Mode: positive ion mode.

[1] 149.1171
strong (>30%): 59.0493 [C3H7O+ loss of C4H10O2] 73.0647 [C4H9O+ loss of C3H8O2]
medium (5-30%): 84.9597 89.9397 90.9029 104.0085 105.0334 113.9405 121.0283 122.0191 130.9663 131.9295 132.0034
weak (<5%): 65.0384 72.9369 74.0678 87.0438 93.0333 93.0696 113.9633 131.0489
-> C7H17O3+; most likely C7H16O3 as [M+H]+. No structure assigned. Class: Organooxygen compounds. Confidence 0.97. Retention time: 238 s.

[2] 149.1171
strong (>30%): 59.0493 [C3H7O+ loss of C4H10O2] 73.0647 [C4H9O+ loss of C3H8O2]
medium (5-30%): 84.9595 89.9397 90.9033 104.0084 105.0330 113.9401 121.0283 122.0189 130.9661 131.9296 132.0034
weak (<5%): 65.0384 72.9369 74.0678 87.0437 93.0332 113.9633 131.0493
-> C7H17O3+; most likely C7H16O3 as [M+H]+. No structure assigned. Confidence 0.98. Retention time: 226 s.

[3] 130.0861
strong (>30%): 73.0647 [C4H9O+ loss of C2H3NO] 75.0260 84.0807 [C5H10N+ loss of CH2O2] 130.0861 [precursor]
medium (5-30%): 55.0545 [C4H7+ loss of C2H5NO2] 59.0492 [C3H7O+ loss of C3H5NO] 67.0541 [C5H7+ loss of CH5NO2] 69.0698 [C5H9+ loss of CH3NO2] 70.9416 71.0491 [C4H7O+ loss of C2H5NO] 83.0854 84.0441 [C4H6NO+ loss of C2H6O] 85.0646 [C5H9O+ loss of CH3NO] 88.0756 [C4H10NO+ loss of C2H2O] 88.1119 89.0595 [C4H9O2+ loss of C2H3N] 93.0364 111.0804 111.9682 113.9636
weak (<5%): 57.0335 72.9370 78.9969 83.0491 85.0282 85.0840 101.0596 113.0596
-> C6H12NO2+; most likely C6H11NO2 as [M+H]+. No structure assigned. Confidence 0.98. Retention time: 234 s.

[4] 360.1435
strong (>30%): 208.0966 [C11H14NO3+ loss of C8H8O3]
medium (5-30%): 75.0260 123.0434 [C7H7O2+] 163.0751 [C10H11O2+ loss of C9H11NO4] 191.0703 [C11H11O3+ loss of C8H11NO3]
weak (<5%): 72.9591 105.0332 [C7H5O+] 117.0886 147.0442 163.0386 [C9H7O3+ loss of C10H15NO3] 165.0549 [C9H9O3+ loss of C10H13NO3] 209.0997 271.0651
-> Composition C19H22NO6+; not identified further. Confidence 0.99. Retention time: 229 s.

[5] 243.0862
strong (>30%): 140.0466 [C7H8O3+•] 155.0700 [C8H11O3+ loss of C3H4O3] 181.0493 [C9H9O4+ loss of C2H6O2] 193.0493 [C10H9O4+ loss of CH6O2] 207.0649 [C11H11O4+ loss of 2 H2O]
medium (5-30%): 91.0540 [C7H7+ loss of C4H8O6] 95.0489 [C6H7O+ loss of C5H8O5] 109.0646 [C7H9O+ loss of C4H6O5] 123.0440 [C7H7O2+ loss of C4H8O4] 133.0282 [C8H5O2+ loss of C3H10O4] 135.0438 [C8H7O2+ loss of C3H8O4] 137.0594 [C8H9O2+ loss of C3H6O4] 141.0503 147.0438 [C9H7O2+ loss of C2H8O4] 156.0733 161.0595 [C10H9O2+ loss of CH6O4] 165.0543 [C9H9O3+ loss of C2H6O3] 179.0698 [C10H11O3+ loss of CH2O2 + H2O] 180.0419 [C9H8O4+•] 182.0528 182.0896 183.0651 [C9H11O4+ loss of C2H4O2] 195.0647 [C10H11O4+ loss of CH4O2] 197.0595 197.0805 [C10H13O4+ loss of CH2O2] 225.0544 225.0758 [C11H13O5+ loss of H2O]
weak (<5%): 181.0851 [C10H13O3+ loss of CH2O3]
-> C11H15O6+; most likely C11H14O6 as [M+H]+. No structure assigned. Class: Organooxygen compounds. Confidence 0.98. Retention time: 237 s.
Structure candidates for C11H14O6 [M+H]+, most likely first: 2,3-dihydroxy-1-(4-hydroxy-3,5-dimethoxyphenyl)propan-1-one, COc1cc(C(=O)C(O)CO)cc(OC)c1O: 48% | methyl 2-hydroxy-2-(4-hydroxy-3,5-dimethoxyphenyl)acetate, COC(=O)C(O)c1cc(OC)c(O)c(OC)c1: 4% | not listed: 48%

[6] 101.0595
strong (>30%): 55.0545 [C4H7+ loss of CH2O2] 56.9650 74.0964 83.0490 [C5H7O+ loss of H2O] 101.0597 [precursor]
medium (5-30%): 58.0652 59.0493 [C3H7O+ loss of C2H2O] 59.0604 61.0073 70.0125 74.0597 79.0176 83.0854 89.0017
weak (<5%): 53.0386 57.0699 60.0444 60.9577 61.0285 [C2H5O2+ loss of C3H4] 69.0332 70.9804 72.0806 79.9964 82.0731 84.9594 94.0124
-> Composition C5H9O2+; not identified further. Possibly formed in the source. Confidence 1.00. Retention time: 230 s.

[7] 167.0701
strong (>30%): 93.0697 [C7H9+ loss of C2H2O3] 107.0854 109.0283 [C6H5O2+ loss of C3H6O] 123.1165 128.9506 133.1011 141.0544 [C7H9O3+ loss of C2H2]
medium (5-30%): 81.0697 [C6H9+ loss of C3H2O3] 89.0596 91.0540 [C7H7+ loss of C2H4O3] 93.0333 [C6H5O+ loss of C3H6O2] 95.0854 [C7H11+ loss of C2O3] 96.9610 105.0697 [C8H9+ loss of CH2O3] 105.9629 107.9597 109.1008 111.0439 [C6H7O2+ loss of C3H4O] 111.0803 [C7H11O+ loss of C2O2] 123.0439 [C7H7O2+ loss of C2H4O] 125.0592 [C7H9O2+ loss of C2H2O] 126.0311 126.9716 137.0233 [C7H5O3+ loss of C2H6] 143.0855 151.0384 [C8H7O3+ loss of CH4] 151.1116 155.0728
-> Composition C9H11O3+; not identified further. Confidence 1.00. Retention time: 230 s.

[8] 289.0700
strong (>30%): 135.0439 [C8H7O2+ loss of C7H6O4] 139.0387 [C7H7O3+ loss of C8H6O3] 161.0596 [C10H9O2+ loss of C5H4O4] 197.0598 [C13H9O2+ loss of C2H4O4] 225.0548 [C14H9O3+ loss of CH2O2 + H2O] 245.0442 [C13H9O5+ loss of C2H4O]
medium (5-30%): 107.0491 [C7H7O+ loss of C8H6O5] 111.0438 [C6H7O2+ loss of C9H6O4] 119.0854 121.0645 [C8H9O+ loss of C7H4O5] 123.0438 [C7H7O2+ loss of C8H6O4] 133.0282 [C8H5O2+ loss of C7H8O4] 151.0389 [C8H7O3+ loss of C7H6O3] 163.0390 [C9H7O3+ loss of C6H6O3] 179.0341 [C9H7O4+ loss of C6H6O2] 185.0595 [C12H9O2+ loss of C3H4O4] 215.0692 [C13H11O3+ loss of C2H2O3] 241.0493 [C14H9O4+ loss of CH4O2] 243.0648 [C14H11O4+ loss of CH2O2] 246.0480 253.0497 [C15H9O4+ loss of 2 H2O] 271.0600 [C15H11O5+ loss of H2O]
weak (<5%): 55.0181 135.0795 137.0234 169.0645 [C12H9O+ loss of C3H4O5] 213.0548 [C13H9O3+ loss of C2H4O3] 261.0761 [C14H13O5+ loss of CO]
-> C15H13O6+; most likely C15H12O6 as [M+H]+. No structure assigned. Confidence 0.95. Retention time: 235 s.

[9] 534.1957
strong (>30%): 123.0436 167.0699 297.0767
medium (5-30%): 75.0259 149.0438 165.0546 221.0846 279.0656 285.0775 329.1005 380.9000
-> Unassigned. Retention time: 222 s.

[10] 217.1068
strong (>30%): 111.0438 [C6H7O2+ loss of C4H10O3] 155.0700 [C8H11O3+ loss of C2H6O2] 173.0806 [C8H13O4+ loss of C2H4O] 217.1064 [precursor]
medium (5-30%): 55.0542 [C4H7+ loss of C6H10O5] 69.0698 [C5H9+ loss of C5H8O5] 83.0489 [C5H7O+ loss of C5H10O4] 89.0594 [C4H9O2+ loss of C6H8O3] 101.0596 [C5H9O2+ loss of C5H8O3] 111.1167 [C8H15+ loss of C2H2O5] 130.9790 132.9943 158.9737 176.9843 199.0954 [C10H15O4+ loss of H2O]
weak (<5%): 114.9838 127.0746 129.0541 129.0694 156.0733 174.0843
-> Composition C10H17O5+; not identified further. Confidence 0.99. Retention time: 229 s.

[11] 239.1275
strong (>30%): 105.0334 [C7H5O+ loss of C6H14O3] 163.0751 [C10H11O2+ loss of C3H8O2]
medium (5-30%): 59.0493 [C3H7O+ loss of C10H12O3] 123.0441 [C7H7O2+ loss of C6H12O2]
weak (<5%): 76.0682 82.9850 84.9602 89.0595 91.0539 [C7H7+ loss of C6H12O4] 103.0752 [C5H11O2+ loss of C8H8O2] 119.0857 [C9H11+ loss of C4H8O4] 149.0232 162.9688 164.0783 168.9813 221.0820
-> C13H19O4+; most likely C13H18O4 as [M+H]+. No structure assigned. Confidence 0.99. Retention time: 226 s.
Structure candidates for C13H18O4 [M+H]+, most likely first: 2-[2-(2-methoxyethoxy)ethoxy]-1-phenylethanone, COCCOCCOCC(=O)c1ccccc1: 14% | 1-(2-hydroxypropoxy)propan-2-yl benzoate, CC(O)COCC(C)OC(=O)c1ccccc1: 9% | not listed: 77%

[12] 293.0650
strong (>30%): 123.0439 [C7H7O2+ loss of C7H6O5] 157.0492 [C7H9O4+ loss of C7H4O3] 201.0542 [C12H9O3+ loss of C2H4O4] 229.0495 [C13H9O4+ loss of CH2O2 + H2O]
medium (5-30%): 95.0490 [C6H7O+ loss of C8H6O6] 101.0594 115.0390 [C5H7O3+ loss of C9H6O4] 124.0471 129.0178 [C5H5O4+ loss of C9H8O3] 139.0390 [C7H7O3+ loss of C7H6O4] 147.0438 [C9H7O2+ loss of C5H6O5] 161.0585 [C10H9O2+ loss of C4H4O5] 187.0394 [C11H7O3+ loss of C3H6O4] 207.0657 [C11H11O4+ loss of C3H2O3] 247.0603 [C13H11O5+ loss of CH2O2] 274.0721 290.9809
weak (<5%): 113.0240 [C5H5O3+ loss of C9H8O4] 217.0529
-> Composition C14H13O7+; not identified further. Confidence 0.95. Retention time: 235 s.

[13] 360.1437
strong (>30%): 208.0969 [C11H14NO3+ loss of C8H8O3]
medium (5-30%): 105.0337 [C7H5O+] 123.0442 [C7H7O2+] 163.0757 [C10H11O2+ loss of C9H11NO4] 181.0494 [C9H9O4+ loss of C10H13NO2] 191.0702 [C11H11O3+ loss of C8H11NO3]
weak (<5%): 66.8881 75.0259 118.9157 163.0388 256.0008 355.3052
-> Composition C19H22NO6+; not identified further. Confidence 1.00. Retention time: 239 s.

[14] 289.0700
strong (>30%): 161.0593 [C10H9O2+ loss of C5H4O4] 185.0594 [C12H9O2+ loss of C3H4O4] 197.0593 [C13H9O2+ loss of C2H4O4] 225.0541 [C14H9O3+ loss of CH2O2 + H2O] 245.0439 [C13H9O5+ loss of C2H4O]
medium (5-30%): 55.0181 [C3H3O+] 111.0437 [C6H7O2+ loss of C9H6O4] 119.0855 121.0645 [C8H9O+ loss of C7H4O5] 123.0437 [C7H7O2+ loss of C8H6O4] 133.0280 [C8H5O2+ loss of C7H8O4] 135.0437 [C8H7O2+ loss of C7H6O4] 139.0387 [C7H7O3+ loss of C8H6O3] 151.0385 [C8H7O3+ loss of C7H6O3] 160.0515 163.0386 [C9H7O3+ loss of C6H6O3] 169.0647 [C12H9O+ loss of C3H4O5] 173.0596 [C11H9O2+ loss of C4H4O4] 187.0751 [C12H11O2+ loss of C3H2O4] 211.0380 [C13H7O3+ loss of C2H6O3] 213.0543 [C13H9O3+ loss of C2H4O3] 215.0696 [C13H11O3+ loss of C2H2O3] 241.0490 [C14H9O4+ loss of CH4O2] 243.0648 [C14H11O4+ loss of CH2O2] 246.0477 253.0490 [C15H9O4+ loss of 2 H2O] 271.0595 [C15H11O5+ loss of H2O]
weak (<5%): 198.0630
-> C15H13O6+; most likely C15H12O6 as [M+H]+. No structure assigned. Confidence 0.95. Retention time: 225 s.

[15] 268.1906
strong (>30%): 98.9840 177.0907 195.1012 [C11H15O3+ loss of C4H11N]
medium (5-30%): 75.0257 107.0489 [C7H7O+ loss of C8H19NO2] 123.0439 [C7H7O2+ loss of C8H19NO] 134.0448 135.1018 [C6H15O3+ loss of C9H11N]
weak (<5%): 114.9517 119.1607
-> Composition C15H26NO3+; not identified further. Confidence 0.99. Retention time: 225 s.

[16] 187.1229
strong (>30%): 158.0963 [C11H12N+ loss of CH3N] 170.0962 [C12H12N+ loss of NH3]
medium (5-30%): 144.0806 [C10H10N+ loss of C2H5N] 171.0998 187.1230 [precursor]
weak (<5%): 159.1000
-> Composition C12H15N2+; not identified further. Confidence 1.00. Retention time: 238 s.

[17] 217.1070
strong (>30%): 111.0439 [C6H7O2+ loss of C4H10O3] 155.0699 [C8H11O3+ loss of C2H6O2] 173.0805 [C8H13O4+ loss of C2H4O] 217.1065 [precursor]
medium (5-30%): 55.0543 [C4H7+ loss of C6H10O5] 69.0699 [C5H9+ loss of C5H8O5] 83.0490 [C5H7O+ loss of C5H10O4] 101.0595 [C5H9O2+ loss of C5H8O3] 111.1168 [C8H15+ loss of C2H2O5] 129.0697 130.9787 132.9945 158.9738 176.9842 199.0962 [C10H15O4+ loss of H2O]
weak (<5%): 67.0542 83.0851 [C6H11+ loss of C4H6O5] 85.0644 89.0594 [C4H9O2+ loss of C6H8O3] 114.9837 156.0735 157.9658 165.0201 174.0252 174.0843
-> Composition C10H17O5+; not identified further. Confidence 0.99. Retention time: 240 s.

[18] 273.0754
strong (>30%): 123.0438 [C7H7O2+ loss of C8H6O3] 227.0702 [C14H11O3+ loss of CH2O2] 245.0444 [C13H9O5+ loss of C2H4] 255.0645 [C15H11O4+ loss of H2O]
medium (5-30%): 63.9923 137.0595 [C8H9O2+ loss of C7H4O3] 138.0628 147.0439 [C9H7O2+ loss of C6H6O3] 163.0384 [C9H7O3+ loss of C6H6O2] 163.0731 237.0542 [C15H9O3+ loss of 2 H2O] 256.0680 273.0754 [precursor]
weak (<5%): 68.0000 98.9418
-> C15H13O5+; most likely C15H12O5 as [M+H]+. No structure assigned. Confidence 0.85. Retention time: 233 s.

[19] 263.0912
strong (>30%): 161.0596 [C10H9O2+ loss of C4H6O3] 173.0595 [C11H9O2+ loss of C3H6O3] 181.0647 [C13H9O+ loss of CH6O4] 199.0752 [C13H11O2+ loss of CH2O2 + H2O] 209.0597 [C14H9O2+ loss of 3 H2O] 217.0498 [C12H9O4+ loss of C2H6O] 217.0857 [C13H13O3+ loss of CH2O2] 227.0701 [C14H11O3+ loss of 2 H2O] 245.0802 [C14H13O4+ loss of H2O]
medium (5-30%): 57.0335 [C3H5O+] 85.0283 [C4H5O2+ loss of C10H10O3] 123.0435 [C7H7O2+ loss of C7H8O3] 149.0598 [C9H9O2+ loss of C5H6O3] 153.0697 [C12H9+ loss of C2H6O5] 171.0805 [C12H11O+ loss of C2H4O4] 185.0598 [C12H9O2+ loss of C2H6O3] 197.0592 [C13H9O2+ loss of CH6O3] 228.0738
weak (<5%): 63.0458 97.9404 182.0685 189.0543 [C11H9O3+ loss of C3H6O2] 190.7979 200.0793
-> Composition C14H15O5+; not identified further. Confidence 1.00. Retention time: 223 s.

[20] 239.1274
strong (>30%): 59.0493 [C3H7O+ loss of C10H12O3] 105.0334 [C7H5O+ loss of C6H14O3] 163.0751 [C10H11O2+ loss of C3H8O2]
medium (5-30%): 91.0542 [C7H7+ loss of C6H12O4] 221.0840
weak (<5%): 89.0596 106.0365 109.0642 119.0858 149.0601 [C9H9O2+ loss of C4H10O2] 162.9696
-> C13H19O4+; most likely C13H18O4 as [M+H]+. No structure assigned. Confidence 0.99. Retention time: 242 s.
Structure candidates for C13H18O4 [M+H]+, most likely first: 2-[2-(2-methoxyethoxy)ethoxy]-1-phenylethanone, COCCOCCOCC(=O)c1ccccc1: 14% | 1-(2-hydroxypropoxy)propan-2-yl benzoate, CC(O)COCC(C)OC(=O)c1ccccc1: 9% | not listed: 77%

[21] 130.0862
strong (>30%): 75.0259 84.0806 [C5H10N+ loss of CH2O2] 130.0859 [precursor]
medium (5-30%): 55.0545 [C4H7+ loss of C2H5NO2] 59.0492 [C3H7O+ loss of C3H5NO] 67.0541 [C5H7+ loss of CH5NO2] 69.0698 [C5H9+ loss of CH3NO2] 70.9416 71.0491 [C4H7O+ loss of C2H5NO] 73.0646 [C4H9O+ loss of C2H3NO] 83.0853 84.0443 [C4H6NO+ loss of C2H6O] 88.0754 [C4H10NO+ loss of C2H2O] 88.1119 89.0594 [C4H9O2+ loss of C2H3N] 113.9634
weak (<5%): 71.9400 77.9985 85.0281 85.0647 85.0838 87.0037 111.0803 111.9679 112.9662 113.0589 127.9790
-> C6H12NO2+; most likely C6H11NO2 as [M+H]+. No structure assigned. Confidence 0.98. Retention time: 223 s.

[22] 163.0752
strong (>30%): 105.0333 [C7H5O+ loss of C3H6O] 145.0646 [C10H9O+ loss of H2O] 163.0751 [precursor]
medium (5-30%): 55.0544 [C4H7+ loss of C6H4O2] 57.0702 84.9595 89.0596 101.9643 117.0696 [C9H9+ loss of CH2O2] 121.0644 [C8H9O+ loss of C2H2O] 146.0680
weak (<5%): 73.0284 75.0259 81.0333 103.0538 116.9630 119.9751 131.0489 [C9H7O+ loss of CH4O] 135.0439
-> Composition C10H11O2+; not identified further. Possibly formed in the source. Confidence 1.00. Retention time: 242 s.

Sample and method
The study covers: Aspergillaceae sp., Meruliaceae sp.
Mass spectrometer: Q Exactive Plus
Preparation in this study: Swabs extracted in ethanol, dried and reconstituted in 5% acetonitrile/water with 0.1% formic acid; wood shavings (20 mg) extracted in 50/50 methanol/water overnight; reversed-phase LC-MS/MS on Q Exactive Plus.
Material: unwetted wood shavings
Extract: 50/50 methanol/water
Project: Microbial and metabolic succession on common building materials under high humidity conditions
